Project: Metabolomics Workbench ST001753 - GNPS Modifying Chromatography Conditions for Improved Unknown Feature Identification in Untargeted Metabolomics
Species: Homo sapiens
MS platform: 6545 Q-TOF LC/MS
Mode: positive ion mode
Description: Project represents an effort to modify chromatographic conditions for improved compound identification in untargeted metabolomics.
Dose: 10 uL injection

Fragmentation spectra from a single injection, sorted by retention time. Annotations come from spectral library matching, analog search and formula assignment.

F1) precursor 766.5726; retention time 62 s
50-100%: 184.0733 [C5H15NO4P+]; 766.5748 [C44H81NO7P+ (precursor)] | 10-50%: 625.5190
Call: [M+H]+ of PC O-36:5, C44H80NO7P (rule-based lipid annotation).

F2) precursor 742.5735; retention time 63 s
50-100%: 184.0733 [C5H15NO4P+]; 742.5748 [C42H81NO7P+ (precursor)] | 10-50%: 601.5186 [C39H69O4+] | 0-10%: 185.0763; 602.5203
Call: Lipid: PC O-34:3 (C42H80NO7P, [M+H]+).

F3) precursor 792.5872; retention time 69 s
50-100%: 184.0737 [C5H15NO4P+]; 792.5888 [C46H83NO7P+ (precursor)] | 0-10%: 86.0602 [C4H8NO+]; 86.0960; 185.0773; 651.5348
Call: Level 3: PC O-38:6 | C46H82NO7P | [M+H]+.

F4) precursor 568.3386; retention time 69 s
50-100%: 104.1067 [C5H14NO+]; 184.0733 [C5H15NO4P+]; 568.3398 [C30H51NO7P+ (precursor)] | 10-50%: 550.3303 [C30H49NO6P+] | 0-10%: 86.0961; 105.1102
Call: Lipid: LPC 22:6 (C30H50NO7P, [M+H]+).

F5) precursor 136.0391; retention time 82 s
50-100%: 42.0340; 92.0487 [C6H6N+]; 108.0433 [C6H6NO+] | 10-50%: 53.0387 [C4H5+]; 55.0286; 80.0494 [C5H6N+]; 91.0526; 106.0634; 108.0809; 136.0382 [C7H6NO2+ (precursor)] | 0-10%: 121.0827
Call: Ion formula C7H6NO2+; adduct and structure open. Likely class: Pyridines and derivatives. (p = 1.00).
Chance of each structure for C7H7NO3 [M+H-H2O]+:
1-methyl-4-oxopyridine-3-carboxylic acid, Cn1ccc(=O)c(C(=O)O)c1 (23%)
other (77%)

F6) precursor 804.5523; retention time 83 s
50-100%: 804.5487 [C46H79NO8P+ (precursor)] | 10-50%: 184.0741 [C5H15NO4P+]; 760.5759 | 0-10%: 86.0596 [C4H8NO+]; 86.0968 [C5H12N+]; 155.1035; 169.0315; 184.1384; 324.2854; 520.3428; 621.4854; 745.4810 [C43H70O8P+]; 746.4821; 746.5615; 786.5861; 788.1907
Call: Lipid PC 38:7 (C46H78NO8P, [M+H]+); chains and positions are not fixed. (p = 1.00)

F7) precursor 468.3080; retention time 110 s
50-100%: 184.0721 [C5H15NO4P+] | 10-50%: 86.0969 [C5H12N+]; 89.0593 [C4H9O2+]; 104.1076 [C5H14NO+]; 185.0741; 450.2953 [C22H45NO6P+]; 468.3100 [C22H47NO7P+ (precursor)] | 0-10%: 196.1195; 258.1079; 267.2263; 283.1766; 285.2410 [C17H33O3+]; 316.2263 [C20H30NO2+]; 397.3029; 450.2642
Call: LPC 14:0, C22H46NO7P, [M+H]+; lysophosphatidylcholine by its class-specific fragments.

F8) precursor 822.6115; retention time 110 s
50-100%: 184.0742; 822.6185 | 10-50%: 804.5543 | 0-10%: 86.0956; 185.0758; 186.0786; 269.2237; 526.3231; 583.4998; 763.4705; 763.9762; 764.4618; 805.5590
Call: Unknown.

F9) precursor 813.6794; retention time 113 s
50-100%: 184.0731 [C5H15NO4P+] | 10-50%: 185.0769; 813.6801 [C47H94N2O6P+ (precursor)]
Call: Fragments are those of a sphingomyelin. Mass fits SM 42:2;O2, C47H93N2O6P, as [M+H]+.

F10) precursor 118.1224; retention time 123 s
50-100%: 44.0501 [C2H6N+]; 118.1236 [C6H16NO+ (precursor)] | 10-50%: 45.0335 [C2H5O+]; 58.0656 [C3H8N+]; 72.0803 [C4H10N+]; 100.1125 [C6H14N+] | 0-10%: 59.0722; 74.0960 [C4H12N+]
Call: [M+H]+ of N,N-Diethylethanolamine (C6H15NO); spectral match. CCN(CC)CCO. Belongs to Organic nitrogen compounds / Organonitrogen compounds.

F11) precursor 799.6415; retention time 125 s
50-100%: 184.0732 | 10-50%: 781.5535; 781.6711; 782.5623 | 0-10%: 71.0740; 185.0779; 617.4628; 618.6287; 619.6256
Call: No annotation.

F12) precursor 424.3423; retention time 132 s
50-100%: 85.0278 [C4H5O2+]; 424.3404 [C25H46NO4+ (precursor)] | 10-50%: 60.0814 [C3H10N+]; 69.0696 [C5H9+]; 133.0844 | 0-10%: 57.0339 [C3H5O+]; 59.0494 [C3H7O+]; 67.0527; 68.0572; 83.0857 [C6H11+]; 89.0591; 121.0954; 144.1004; 147.1111; 189.1599; 227.1284 [C12H19O4+]; 245.2238; 266.2091; 286.1155; 309.2098; 366.2656; 405.0402; 407.2076
Call: Ion formula C25H46NO4+; adduct and structure open. Likely class: Fatty Acyls. (p = 0.99)

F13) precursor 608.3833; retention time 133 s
50-100%: 89.0595 [C4H9O2+]; 133.0857 [C6H13O3+]; 591.3577 | 10-50%: 45.0335; 87.0457; 175.0944; 177.1124 [C8H17O4+]; 219.1203; 221.1383 [C10H21O5+]; 608.3850 [C26H58NO14+ (precursor)] | 0-10%: 88.0441; 103.0383; 115.0725; 131.0699; 161.1143; 184.0694; 203.1065; 223.1556; 265.1619; 327.2032; 354.2219; 371.2283; 398.2437; 423.2374; 496.3315; 547.3324; 573.3509; 592.3536 [C25H54NO14+]
Call: Tentative: HO-PEG13-OH (C26H54O14, [M+NH4]+), OCCOCCOCCOCCOCCOCCOCCOCCOCCOCCOCCOCCOCCO, or a close isomer.

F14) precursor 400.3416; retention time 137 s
50-100%: 85.0286 [C4H5O2+]; 400.3442 [C23H46NO4+ (precursor)] | 10-50%: 60.0814 [C3H10N+]; 109.1018 [C8H13+]; 341.2693 [C20H37O4+] | 0-10%: 57.0686; 123.1157 [C9H15+]; 144.1018 [C7H14NO2+]; 184.0711; 201.1113 [C10H17O4+]; 224.0206; 239.2414; 309.1757; 311.2935 [C20H39O2+]
Call: Ion formula C23H46NO4+; adduct and structure open. Likely class: Fatty Acyls. (p = 1.00)

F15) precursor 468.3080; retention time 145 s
50-100%: 104.1064 [C5H14NO+]; 184.0722 [C5H15NO4P+] | 10-50%: 450.2971 [C22H45NO6P+]; 468.3080 [C22H47NO7P+ (precursor)] | 0-10%: 44.0484 [C2H6N+]; 89.0586 [C4H9O2+]; 113.0581; 156.1362; 184.1256; 184.7836; 185.0780; 258.1128; 283.1706
Call: Fragments are those of a lysophosphatidylcholine. Mass fits LPC 14:0, C22H46NO7P, as [M+H]+.

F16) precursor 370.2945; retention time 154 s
50-100%: 85.0284 [C4H5O2+]; 370.2939 [C21H40NO4+ (precursor)] | 10-50%: 45.0456; 57.0342 [C3H5O+]; 60.0808 [C3H10N+]; 89.0586; 145.1026; 191.1773; 209.1904 [C14H25O+]; 220.2142; 275.2003 [C18H27O2+]; 311.2218 [C18H31O4+] | 0-10%: 67.0530; 73.0473; 121.1029; 134.1054; 218.1536; 240.9688; 242.1429; 313.1790
Call: [M+H]+ of CAR 14:1, C21H39NO4 (rule-based lipid annotation).

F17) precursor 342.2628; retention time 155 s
50-100%: 85.0285 [C4H5O2+] | 10-50%: 60.0803 [C3H10N+]; 240.2361; 283.1861; 342.2647 [C19H36NO4+ (precursor)] | 0-10%: 57.0702 [C4H9+]; 83.0859 [C6H11+]; 163.1478 [C12H19+]; 199.1684 [C12H23O2+]; 247.1136; 254.1706
Call: Ion formula C19H36NO4+; adduct and structure open. Likely class: Fatty Acyls. (p = 1.00)

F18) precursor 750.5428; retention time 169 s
50-100%: 361.2744 [C23H37O3+]; 390.2758 [C20H41NO4P+]; 609.5184; 750.5400 [C43H77NO7P+ (precursor)] | 10-50%: 44.0498 [C2H6N+]; 85.0651 [C5H9O+]; 90.0900; 121.1024; 186.0728; 307.2899; 359.2540; 362.2738; 364.2542; 365.2668 [C22H37O4+]; 386.2731; 387.2882 [C25H39O3+]; 391.2853 [C24H39O4+]; 392.2890; 424.3966; 610.5258 | 0-10%: 67.0520; 135.0798 [C9H11O+]; 145.0979; 175.1433; 184.0720; 305.2787; 361.7709; 511.3676
Call: Ion formula C43H77NO7P+; adduct and structure open. Likely class: Glycerophospholipids. (p = 1.00)

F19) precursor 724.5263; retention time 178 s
50-100%: 361.2745 [C23H37O3+] | 10-50%: 97.1002 [C7H13+]; 362.2856 [C26H36N+]; 364.2619; 484.2844 [C25H43NO6P+]; 583.5083 [C39H67O3+] | 0-10%: 95.0859 [C7H11+]; 105.0672; 121.0996; 125.0970; 147.1122; 203.1794 [C15H23+]; 227.1719; 269.2261 [C20H29+]; 270.0703; 279.2567; 335.2615; 365.2646; 584.5009; 665.4794; 681.4726; 706.5153 [C41H73NO6P+]; 724.5301 [C41H75NO7P+ (precursor)]
Call: Likely formula C41H74NO7P ([M+H]+, ion C41H75NO7P+). Likely class: Glycerophospholipids. (p = 0.94)

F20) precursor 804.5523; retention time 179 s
50-100%: 184.0725 [C5H15NO4P+]; 804.5524 [C46H79NO8P+ (precursor)] | 0-10%: 71.0720; 86.0976; 185.0773; 186.0741; 228.0760; 229.0782; 462.4200; 464.2838; 526.3254; 604.5312 [C38H70NO4+]; 621.4853; 642.6374; 745.4725; 760.5695; 767.3045; 786.4691; 786.5750
Call: Lipid: PC 38:7 (C46H78NO8P, [M+H]+). Sum composition; the individual chains are not resolved.

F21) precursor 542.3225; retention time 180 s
50-100%: 104.1066 [C5H14NO+]; 184.0739; 542.3226 [C26H50NNaO7P+ (precursor)] | 10-50%: 483.2489 [C23H41NaO7P+]; 524.3160 | 0-10%: 85.0267 [C2H6NaO2+]; 89.0800; 90.0612; 105.1122; 121.0999; 125.1348; 151.1461; 177.1019; 178.1094; 440.2484; 453.3738; 484.2477
Call: Ion formula C26H50NNaO7P+; adduct and structure open. Likely class: Glycerophospholipids. (p = 0.97)

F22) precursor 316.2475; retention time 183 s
50-100%: 85.0284 [C4H5O2+] | 10-50%: 60.0804 [C3H10N+]; 316.2479 [C17H34NO4+ (precursor)] | 0-10%: 85.0777; 98.0826; 128.0703; 134.0977; 144.1018 [C7H14NO2+]; 155.1449; 257.1749 [C14H25O4+]; 273.0504
Call: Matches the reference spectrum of CAR 10:0: C17H33NO4, ion [M+H]+. Class: acylcarnitine.
